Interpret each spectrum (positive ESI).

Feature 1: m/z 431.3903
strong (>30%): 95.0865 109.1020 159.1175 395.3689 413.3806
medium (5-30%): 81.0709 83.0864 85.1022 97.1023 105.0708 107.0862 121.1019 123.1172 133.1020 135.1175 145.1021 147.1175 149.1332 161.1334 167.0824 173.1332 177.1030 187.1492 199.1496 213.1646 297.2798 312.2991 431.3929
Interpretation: Ion C29H51O2+, likely [M+H]+ of C29H50O2; structure open. Likely class: Steroids and steroid derivatives. RT 8.6 min.
Candidates for C29H50O2 [M+H]+, with the chance of each: 0.19 Stigmast-4-ene-3,6-diol, CCC(CCC(C)C1CCC2C3CC(O)C4=CC(O)CCC4(C)C3CCC12C)C(C)C; 0.04 CCC(CCC(C)C1CCC2C3CC4OC45CC(O)CCC5(C)C3CCC12C)C(C)C; 0.04 24-Ethylcholest-14-ene-3,16-diol, CCC(CCC(C)C1C(O)C=C2C3CCC4CC(O)CCC4(C)C3CCC21C)C(C)C; 0.73 something else
Peak formulas, by exact mass: 81.0709 = C6H9+; 83.0864 = C6H11+; 85.1022 = C6H13+; 95.0865 = C7H11+; 97.1023 = C7H13+; 105.0708 = C8H9+; 107.0862 = C8H11+; 109.1020 = C8H13+; 121.1019 = C9H13+; 123.1172 = C9H15+; 133.1020 = C10H13+; 135.1175 = C10H15+; 145.1021 = C11H13+; 147.1175 = C11H15+; 149.1332 = C11H17+; 159.1175 = C12H15+; 161.1334 = C12H17+; 173.1332 = C13H17+; 187.1492 = C14H19+; 199.1496 = C15H19+; 213.1646 = C16H21+; 297.2798 = C19H37O2+; 395.3689 = C29H47+ (loss of 2 H2O); 413.3806 = C29H49O+ (loss of H2O); 431.3929 = C29H51O2+ (precursor)

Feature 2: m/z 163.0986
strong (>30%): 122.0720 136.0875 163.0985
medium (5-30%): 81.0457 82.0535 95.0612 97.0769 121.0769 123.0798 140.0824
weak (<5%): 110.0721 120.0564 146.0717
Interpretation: Composition C8H11N4+; not identified further. RT 8.6 min.
Peak formulas, by exact mass: 81.0457 = C4H5N2+ (loss of C4H6N2); 95.0612 = C5H7N2+ (loss of C3H4N2); 97.0769 = C5H9N2+ (loss of C3H2N2); 110.0721 = C5H8N3+ (loss of C3H3N); 120.0564 = C6H6N3+ (loss of C2H5N); 121.0769 = C7H9N2+ (loss of CH2N2); 122.0720 = C6H8N3+ (loss of C2H3N); 123.0798 = C6H9N3+•; 136.0875 = C7H10N3+ (loss of HCN); 146.0717 = C8H8N3+ (loss of NH3); 163.0985 = C8H11N4+ (precursor)

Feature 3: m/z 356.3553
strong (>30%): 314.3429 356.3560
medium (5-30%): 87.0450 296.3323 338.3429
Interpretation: Ion C22H46NO2+, likely [M+H]+ of C22H45NO2; structure open. RT 8.7 min.
Candidates for C22H45NO2 [M+H]+, with the chance of each: 0.17 CCCCCCCCCCCCCCCCCCN(CCO)C(C)=O (in silico); 0.03 N-[11-(hydroxymethyl)octadecyl]-N-methylacetamide, CCCCCCCC(CO)CCCCCCCCCCN(C)C(C)=O; 0.80 something else
Peak formulas, by exact mass: 87.0450 = C4H7O2+; 296.3323 = C20H42N+ (loss of C2H4O2); 314.3429 = C20H44NO+ (loss of C2H2O); 338.3429 = C22H44NO+ (loss of H2O); 356.3560 = C22H46NO2+ (precursor)

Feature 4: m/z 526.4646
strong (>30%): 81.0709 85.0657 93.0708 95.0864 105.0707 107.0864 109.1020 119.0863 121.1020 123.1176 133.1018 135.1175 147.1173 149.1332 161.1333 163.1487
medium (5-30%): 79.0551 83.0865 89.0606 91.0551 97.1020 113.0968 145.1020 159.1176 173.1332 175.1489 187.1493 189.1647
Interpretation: Formula C35H59NO2 ([M+H]+), rings plus double bonds: 7. No structure assigned. RT 8.8 min.
Peak formulas, by exact mass: 79.0551 = C6H7+; 81.0709 = C6H9+; 83.0865 = C6H11+; 85.0657 = C5H9O+; 91.0551 = C7H7+; 93.0708 = C7H9+; 95.0864 = C7H11+; 97.1020 = C7H13+; 105.0707 = C8H9+; 107.0864 = C8H11+; 109.1020 = C8H13+; 113.0968 = C7H13O+; 119.0863 = C9H11+; 121.1020 = C9H13+; 123.1176 = C9H15+; 133.1018 = C10H13+; 135.1175 = C10H15+; 145.1020 = C11H13+; 147.1173 = C11H15+; 149.1332 = C11H17+; 159.1176 = C12H15+; 161.1333 = C12H17+; 163.1487 = C12H19+; 173.1332 = C13H17+; 175.1489 = C13H19+; 187.1493 = C14H19+; 189.1647 = C14H21+

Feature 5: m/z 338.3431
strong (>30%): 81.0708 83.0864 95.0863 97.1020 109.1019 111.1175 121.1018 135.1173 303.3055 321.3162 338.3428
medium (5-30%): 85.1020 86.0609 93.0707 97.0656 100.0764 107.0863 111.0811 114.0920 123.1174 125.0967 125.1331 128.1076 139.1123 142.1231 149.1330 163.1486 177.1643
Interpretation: Composition C22H44NO+; not identified further. Likely class: Fatty Acyls. Possibly formed in the source. RT 8.8 min.
Peak formulas, by exact mass: 81.0708 = C6H9+; 83.0864 = C6H11+; 85.1020 = C6H13+; 86.0609 = C4H8NO+; 93.0707 = C7H9+; 95.0863 = C7H11+; 97.0656 = C6H9O+; 97.1020 = C7H13+; 100.0764 = C5H10NO+; 107.0863 = C8H11+; 109.1019 = C8H13+; 111.0811 = C7H11O+; 111.1175 = C8H15+; 114.0920 = C6H12NO+; 121.1018 = C9H13+; 123.1174 = C9H15+; 125.0967 = C8H13O+; 125.1331 = C9H17+; 128.1076 = C7H14NO+; 135.1173 = C10H15+; 139.1123 = C9H15O+; 142.1231 = C8H16NO+; 149.1330 = C11H17+; 163.1486 = C12H19+; 177.1643 = C13H21+; 303.3055 = C22H39+ (loss of H2O + NH3); 321.3162 = C22H41O+ (loss of NH3); 338.3428 = C22H44NO+ (precursor)

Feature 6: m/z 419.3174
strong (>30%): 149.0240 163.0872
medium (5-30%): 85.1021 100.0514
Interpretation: Ion C26H43O4+, likely [M+H]+ of C26H42O4; structure open. Likely class: Benzene and substituted derivatives. RT 8.8 min.
Candidates for C26H42O4 [M+H]+, with the chance of each: 0.30 Diisononyl phthalate, CC(C)CCCCCCOC(=O)c1ccccc1C(=O)OCCCCCCC(C)C; 0.06 Octyl decyl phthalate, CCCCCCCCCCOC(=O)c1ccccc1C(=O)OCCCCCCCC; 0.06 CCCCCCCCCOC(=O)c1ccccc1C(=O)OCCC(C)CC(C)(C)C; 0.05 Dinonyl phthalate, CCCCCCCCCOC(=O)c1ccccc1C(=O)OCCCCCCCCC; 0.04 2-O-butan-2-yl 1-O-tetradecyl benzene-1,2-dicarboxylate, CCCCCCCCCCCCCCOC(=O)c1ccccc1C(=O)OC(C)CC; 0.49 something else
Peak formulas, by exact mass: 85.1021 = C6H13+; 149.0240 = C8H5O3+

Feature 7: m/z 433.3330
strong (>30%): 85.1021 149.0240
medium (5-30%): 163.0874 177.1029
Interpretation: Ion C27H45O4+, likely [M+H]+ of C27H44O4; structure open. RT 8.8 min.
Peak formulas, by exact mass: 85.1021 = C6H13+; 149.0240 = C8H5O3+

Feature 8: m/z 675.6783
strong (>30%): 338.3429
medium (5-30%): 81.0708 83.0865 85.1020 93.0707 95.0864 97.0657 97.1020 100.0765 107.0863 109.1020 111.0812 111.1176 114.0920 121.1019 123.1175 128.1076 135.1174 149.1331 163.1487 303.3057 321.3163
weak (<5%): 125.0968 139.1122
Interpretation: Composition C44H87N2O2+; not identified further. Likely class: Fatty Acyls. RT 8.8 min.
Peak formulas, by exact mass: 81.0708 = C6H9+; 83.0865 = C6H11+; 85.1020 = C6H13+; 93.0707 = C7H9+; 95.0864 = C7H11+; 97.0657 = C6H9O+; 97.1020 = C7H13+; 100.0765 = C5H10NO+; 107.0863 = C8H11+; 109.1020 = C8H13+; 111.0812 = C7H11O+; 111.1176 = C8H15+; 114.0920 = C6H12NO+; 121.1019 = C9H13+; 123.1175 = C9H15+; 125.0968 = C8H13O+; 128.1076 = C7H14NO+; 135.1174 = C10H15+; 139.1122 = C9H15O+; 149.1331 = C11H17+; 163.1487 = C12H19+; 303.3057 = C22H39+; 321.3163 = C22H41O+; 338.3429 = C22H44NO+

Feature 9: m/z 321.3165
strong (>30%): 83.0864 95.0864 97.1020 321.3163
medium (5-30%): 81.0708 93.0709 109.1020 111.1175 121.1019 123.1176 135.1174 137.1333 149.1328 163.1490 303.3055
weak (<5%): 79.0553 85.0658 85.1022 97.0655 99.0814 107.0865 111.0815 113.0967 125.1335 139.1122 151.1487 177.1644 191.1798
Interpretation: Composition C22H41O+; not identified further. Likely class: Fatty Acyls. Possibly formed in the source. May be an in-source fragment of scan 5. RT 8.9 min.
Peak formulas, by exact mass: 79.0553 = C6H7+; 81.0708 = C6H9+; 83.0864 = C6H11+; 85.0658 = C5H9O+; 85.1022 = C6H13+; 93.0709 = C7H9+; 95.0864 = C7H11+; 97.0655 = C6H9O+; 97.1020 = C7H13+; 99.0814 = C6H11O+; 107.0865 = C8H11+; 109.1020 = C8H13+; 111.0815 = C7H11O+; 111.1175 = C8H15+; 113.0967 = C7H13O+; 121.1019 = C9H13+; 123.1176 = C9H15+; 125.1335 = C9H17+; 135.1174 = C10H15+; 137.1333 = C10H17+; 139.1122 = C9H15O+; 149.1328 = C11H17+; 151.1487 = C11H19+; 163.1490 = C12H19+; 177.1644 = C13H21+; 191.1798 = C14H23+; 303.3055 = C22H39+ (loss of H2O); 321.3163 = C22H41O+ (precursor)

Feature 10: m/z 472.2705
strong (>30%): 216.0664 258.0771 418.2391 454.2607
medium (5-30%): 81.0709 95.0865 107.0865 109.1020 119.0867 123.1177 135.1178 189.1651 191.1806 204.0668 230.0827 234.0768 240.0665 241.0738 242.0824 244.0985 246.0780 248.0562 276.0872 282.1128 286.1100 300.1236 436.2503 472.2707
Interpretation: Composition C27H38NO6+; not identified further. RT 8.9 min.
Peak formulas, by exact mass: 81.0709 = C6H9+; 95.0865 = C7H11+; 107.0865 = C8H11+; 109.1020 = C8H13+; 119.0867 = C9H11+; 123.1177 = C9H15+; 135.1178 = C10H15+; 189.1651 = C14H21+; 191.1806 = C14H23+; 204.0668 = C11H10NO3+; 216.0664 = C12H10NO3+; 230.0827 = C13H12NO3+; 234.0768 = C12H12NO4+; 240.0665 = C14H10NO3+; 242.0824 = C14H12NO3+; 244.0985 = C14H14NO3+; 246.0780 = C13H12NO4+; 248.0562 = C12H10NO5+; 258.0771 = C14H12NO4+; 276.0872 = C14H14NO5+; 286.1100 = C16H16NO4+; 300.1236 = C17H18NO4+; 418.2391 = C27H32NO3+ (loss of 3 H2O); 436.2503 = C27H34NO4+ (loss of 2 H2O); 454.2607 = C27H36NO5+ (loss of H2O); 472.2707 = C27H38NO6+ (precursor)

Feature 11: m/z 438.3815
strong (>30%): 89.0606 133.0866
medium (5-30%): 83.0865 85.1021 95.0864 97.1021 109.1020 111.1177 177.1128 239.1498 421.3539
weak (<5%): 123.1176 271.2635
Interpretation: Ion C23H52NO6+, likely [M+NH4]+ of C23H48O6; structure open. Likely class: Organooxygen compounds. RT 8.9 min.
Candidates for C23H48O6 [M+NH4]+, with the chance of each: 0.30 2-[2-[2-[2-(2-tridecoxyethoxy)ethoxy]ethoxy]ethoxy]ethanol, CCCCCCCCCCCCCOCCOCCOCCOCCOCCO; 0.70 something else
Peak formulas, by exact mass: 83.0865 = C6H11+; 85.1021 = C6H13+; 95.0864 = C7H11+; 97.1021 = C7H13+; 109.1020 = C8H13+; 111.1177 = C8H15+; 123.1176 = C9H15+; 239.1498 = C10H23O6+; 421.3539 = C23H49O6+ (loss of NH3)

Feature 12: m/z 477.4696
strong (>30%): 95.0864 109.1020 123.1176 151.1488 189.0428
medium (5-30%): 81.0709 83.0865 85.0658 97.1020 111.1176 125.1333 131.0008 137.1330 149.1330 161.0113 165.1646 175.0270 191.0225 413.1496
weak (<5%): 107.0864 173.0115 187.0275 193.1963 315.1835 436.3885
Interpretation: Composition C32H61O2+; not identified further. RT 9.0 min.
Peak formulas, by exact mass: 81.0709 = C6H9+; 83.0865 = C6H11+; 85.0658 = C5H9O+; 95.0864 = C7H11+; 97.1020 = C7H13+; 107.0864 = C8H11+; 109.1020 = C8H13+; 111.1176 = C8H15+; 123.1176 = C9H15+; 125.1333 = C9H17+; 137.1330 = C10H17+; 149.1330 = C11H17+; 151.1488 = C11H19+; 165.1646 = C12H21+; 193.1963 = C14H25+

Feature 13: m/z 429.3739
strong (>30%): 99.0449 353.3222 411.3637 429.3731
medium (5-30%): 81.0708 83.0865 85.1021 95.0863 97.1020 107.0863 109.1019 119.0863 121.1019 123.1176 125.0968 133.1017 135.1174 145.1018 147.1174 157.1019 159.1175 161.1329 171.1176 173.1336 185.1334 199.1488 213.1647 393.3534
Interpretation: Ion C29H49O2+, likely [M+H]+ of C29H48O2; structure open. Likely class: Steroids and steroid derivatives. RT 9.0 min.
Candidates for C29H48O2 [M+H]+, with the chance of each: 0.17 Stigmastane-3,6-dione, CCC(CCC(C)C1CCC2C3CC(=O)C4CC(=O)CCC4(C)C3CCC12C)C(C)C; 0.06 CCC(CCC(C)C1CCC2C3C(=O)C=C4CC(O)CCC4(C)C3CCC12C)C(C)C; 0.77 something else
Peak formulas, by exact mass: 81.0708 = C6H9+; 83.0865 = C6H11+; 85.1021 = C6H13+; 95.0863 = C7H11+; 97.1020 = C7H13+; 99.0449 = C5H7O2+; 107.0863 = C8H11+; 109.1019 = C8H13+; 119.0863 = C9H11+; 121.1019 = C9H13+; 123.1176 = C9H15+; 125.0968 = C8H13O+; 133.1017 = C10H13+; 135.1174 = C10H15+; 145.1018 = C11H13+; 147.1174 = C11H15+; 157.1019 = C12H13+; 159.1175 = C12H15+; 161.1329 = C12H17+; 171.1176 = C13H15+; 173.1336 = C13H17+; 185.1334 = C14H17+; 199.1488 = C15H19+; 213.1647 = C16H21+; 353.3222 = C26H41+ (loss of C3H8O2); 393.3534 = C29H45+ (loss of 2 H2O); 411.3637 = C29H47O+ (loss of H2O); 429.3731 = C29H49O2+ (precursor)

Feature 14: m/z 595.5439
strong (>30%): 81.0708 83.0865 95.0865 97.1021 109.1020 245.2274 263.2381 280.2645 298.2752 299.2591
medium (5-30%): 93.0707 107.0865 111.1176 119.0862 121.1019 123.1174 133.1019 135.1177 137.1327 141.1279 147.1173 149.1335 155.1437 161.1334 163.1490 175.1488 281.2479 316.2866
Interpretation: Composition C36H71N2O4+; not identified further. RT 9.0 min.
Peak formulas, by exact mass: 81.0708 = C6H9+; 83.0865 = C6H11+; 93.0707 = C7H9+; 95.0865 = C7H11+; 97.1021 = C7H13+; 107.0865 = C8H11+; 109.1020 = C8H13+; 111.1176 = C8H15+; 119.0862 = C9H11+; 121.1019 = C9H13+; 123.1174 = C9H15+; 133.1019 = C10H13+; 135.1177 = C10H15+; 137.1327 = C10H17+; 141.1279 = C9H17O+; 147.1173 = C11H15+; 149.1335 = C11H17+; 155.1437 = C10H19O+; 161.1334 = C12H17+; 163.1490 = C12H19+; 175.1488 = C13H19+; 245.2274 = C18H29+; 263.2381 = C18H31O+; 280.2645 = C18H34NO+; 281.2479 = C18H33O2+; 298.2752 = C18H36NO2+; 299.2591 = C18H35O3+; 316.2866 = C18H38NO3+

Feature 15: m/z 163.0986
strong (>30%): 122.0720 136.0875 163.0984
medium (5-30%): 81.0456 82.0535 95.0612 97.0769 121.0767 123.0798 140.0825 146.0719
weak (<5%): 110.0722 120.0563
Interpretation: Composition C8H11N4+; not identified further. RT 9.1 min.
Peak formulas, by exact mass: 81.0456 = C4H5N2+ (loss of C4H6N2); 95.0612 = C5H7N2+ (loss of C3H4N2); 97.0769 = C5H9N2+ (loss of C3H2N2); 110.0722 = C5H8N3+ (loss of C3H3N); 120.0563 = C6H6N3+ (loss of C2H5N); 121.0767 = C7H9N2+ (loss of CH2N2); 122.0720 = C6H8N3+ (loss of C2H3N); 123.0798 = C6H9N3+•; 136.0875 = C7H10N3+ (loss of HCN); 146.0719 = C8H8N3+ (loss of NH3); 163.0984 = C8H11N4+ (precursor)

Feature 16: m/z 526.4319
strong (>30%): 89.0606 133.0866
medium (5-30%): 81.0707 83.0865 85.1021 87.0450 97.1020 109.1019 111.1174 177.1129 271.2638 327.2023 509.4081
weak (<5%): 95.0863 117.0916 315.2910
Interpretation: Ion C27H60NO8+, likely [M+NH4]+ of C27H56O8; structure open. Likely class: Organooxygen compounds. RT 9.1 min.
Candidates for C27H56O8 [M+NH4]+, with the chance of each: 0.19 CCCCCCCCCCCCCOCCOCCOCCOCCOCCOCCOCCO; 0.10 CCCCCCCCCCCC(C)OCCOCCOCCOCCOCCOCCOCCO (in silico); 0.71 something else
Peak formulas, by exact mass: 81.0707 = C6H9+; 83.0865 = C6H11+; 85.1021 = C6H13+; 87.0450 = C4H7O2+; 95.0863 = C7H11+; 97.1020 = C7H13+; 109.1019 = C8H13+; 111.1174 = C8H15+; 117.0916 = C6H13O2+; 271.2638 = C17H35O2+; 327.2023 = C14H31O8+; 509.4081 = C27H57O8+ (loss of NH3)

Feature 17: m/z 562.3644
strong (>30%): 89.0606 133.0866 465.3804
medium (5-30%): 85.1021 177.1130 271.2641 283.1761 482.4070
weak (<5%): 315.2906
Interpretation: Ion C25H56NO10S+, likely [M+NH4]+ of C25H52O10S; structure open. Likely class: Organic sulfuric acids and derivatives. RT 9.1 min.
Candidates for C25H52O10S [M+NH4]+, with the chance of each: 0.47 CCCCCCCCCCCCCOCCOCCOCCOCCOCCOCCOS(=O)(=O)O; 0.53 something else
Peak formulas, by exact mass: 85.1021 = C6H13+; 89.0606 = C4H9O2+; 133.0866 = C6H13O3+; 177.1130 = C8H17O4+; 271.2641 = C17H35O2+; 283.1761 = C12H27O7+; 315.2906 = C19H39O3+; 465.3804 = C25H53O7+ (loss of H3NO3S)

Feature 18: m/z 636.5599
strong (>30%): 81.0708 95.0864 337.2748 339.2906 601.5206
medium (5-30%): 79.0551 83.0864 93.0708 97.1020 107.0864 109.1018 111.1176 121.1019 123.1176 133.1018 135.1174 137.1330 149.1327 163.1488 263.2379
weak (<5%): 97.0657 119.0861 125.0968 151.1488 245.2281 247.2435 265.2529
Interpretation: Head-group and chain ions give diacylglycerol: DG 18:1_18:2, C39H70O5, [M+NH4]+. RT 9.2 min.
Peak formulas, by exact mass: 79.0551 = C6H7+; 81.0708 = C6H9+; 83.0864 = C6H11+; 93.0708 = C7H9+; 95.0864 = C7H11+; 97.0657 = C6H9O+; 97.1020 = C7H13+; 107.0864 = C8H11+; 109.1018 = C8H13+; 111.1176 = C8H15+; 119.0861 = C9H11+; 121.1019 = C9H13+; 123.1176 = C9H15+; 125.0968 = C8H13O+; 133.1018 = C10H13+; 135.1174 = C10H15+; 137.1330 = C10H17+; 149.1327 = C11H17+; 151.1488 = C11H19+; 163.1488 = C12H19+; 245.2281 = C18H29+; 247.2435 = C18H31+; 263.2379 = C18H31O+; 337.2748 = C21H37O3+; 339.2906 = C21H39O3+; 601.5206 = C39H69O4+ (loss of H2O + NH3)

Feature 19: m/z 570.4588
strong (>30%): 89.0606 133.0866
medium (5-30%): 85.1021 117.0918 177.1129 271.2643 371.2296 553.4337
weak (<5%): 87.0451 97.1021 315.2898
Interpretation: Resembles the [M+NH4]+ spectrum of Polidocanol (CCCCCCCCCCCCOCCOCCOCCOCCOCCOCCOCCOCCOCCO, m/z 600.4681); the precursor differs by -CH2O. Formula C29H60O9, [M+NH4]+. The scaffold is a hypothesis. RT 9.2 min.
Peak formulas, by exact mass: 85.1021 = C6H13+; 87.0451 = C4H7O2+; 89.0606 = C4H9O2+; 97.1021 = C7H13+; 117.0918 = C6H13O2+; 133.0866 = C6H13O3+; 177.1129 = C8H17O4+; 271.2643 = C17H35O2+; 371.2296 = C16H35O9+; 553.4337 = C29H61O9+ (loss of NH3)

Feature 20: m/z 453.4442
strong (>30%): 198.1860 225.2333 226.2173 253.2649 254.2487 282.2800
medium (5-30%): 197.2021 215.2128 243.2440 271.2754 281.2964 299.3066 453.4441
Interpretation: Ion C28H57N2O2+, likely [M+H]+ of C28H56N2O2; structure open. RT 9.2 min.
Candidates for C28H56N2O2 [M+H]+, with the chance of each: 0.18 CCCCCCCCCCCCCC(=O)NCCNC(=O)CCCCCCCCCCC (in silico); 0.03 N-[4-(dodecanoylamino)butyl]dodecanamide, CCCCCCCCCCCC(=O)NCCCCNC(=O)CCCCCCCCCCC; 0.79 something else
Peak formulas, by exact mass: 197.2021 = C12H25N2+; 198.1860 = C12H24NO+; 215.2128 = C12H27N2O+; 225.2333 = C14H29N2+; 226.2173 = C14H28NO+; 243.2440 = C14H31N2O+; 253.2649 = C16H33N2+; 254.2487 = C16H32NO+; 271.2754 = C16H35N2O+; 281.2964 = C18H37N2+; 282.2800 = C18H36NO+; 299.3066 = C18H39N2O+; 453.4441 = C28H57N2O2+ (precursor)

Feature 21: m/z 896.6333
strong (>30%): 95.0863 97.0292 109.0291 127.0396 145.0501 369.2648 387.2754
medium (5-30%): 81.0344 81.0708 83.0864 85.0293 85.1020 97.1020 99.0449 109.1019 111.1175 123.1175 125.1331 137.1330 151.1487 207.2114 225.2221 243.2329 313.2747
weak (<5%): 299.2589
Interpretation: [M+NH4]+ of DGDG 15:0_16:0, C46H86O15 (rule-based lipid annotation). Branching and the place of the chain on the backbone are not determined. RT 9.2 min.
Peak formulas, by exact mass: 81.0344 = C5H5O+; 81.0708 = C6H9+; 83.0864 = C6H11+; 85.0293 = C4H5O2+; 85.1020 = C6H13+; 95.0863 = C7H11+; 97.0292 = C5H5O2+; 97.1020 = C7H13+; 99.0449 = C5H7O2+; 109.0291 = C6H5O2+; 109.1019 = C8H13+; 111.1175 = C8H15+; 123.1175 = C9H15+; 125.1331 = C9H17+; 127.0396 = C6H7O3+; 137.1330 = C10H17+; 145.0501 = C6H9O4+; 151.1487 = C11H19+; 207.2114 = C15H27+; 225.2221 = C15H29O+; 243.2329 = C15H31O2+; 299.2589 = C18H35O3+; 313.2747 = C19H37O3+; 369.2648 = C21H37O5+; 387.2754 = C21H39O6+

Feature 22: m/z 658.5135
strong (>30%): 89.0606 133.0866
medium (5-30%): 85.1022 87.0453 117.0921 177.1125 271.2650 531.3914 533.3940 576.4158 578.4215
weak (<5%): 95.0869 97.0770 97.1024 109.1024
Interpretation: Composition C33H72NO11+; not identified further. Likely class: Organooxygen compounds. RT 9.3 min.
Peak formulas, by exact mass: 85.1022 = C6H13+; 87.0453 = C4H7O2+; 89.0606 = C4H9O2+; 95.0869 = C7H11+; 97.1024 = C7H13+; 109.1024 = C8H13+; 117.0921 = C6H13O2+; 133.0866 = C6H13O3+; 177.1125 = C8H17O4+; 271.2650 = C17H35O2+

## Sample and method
The study covers: Epicoccum, Bacillus
MS platform: Q Exactive
Preparation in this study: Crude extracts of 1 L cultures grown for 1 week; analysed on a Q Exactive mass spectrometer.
Time: 1 week
Material: crude extract of culture
Data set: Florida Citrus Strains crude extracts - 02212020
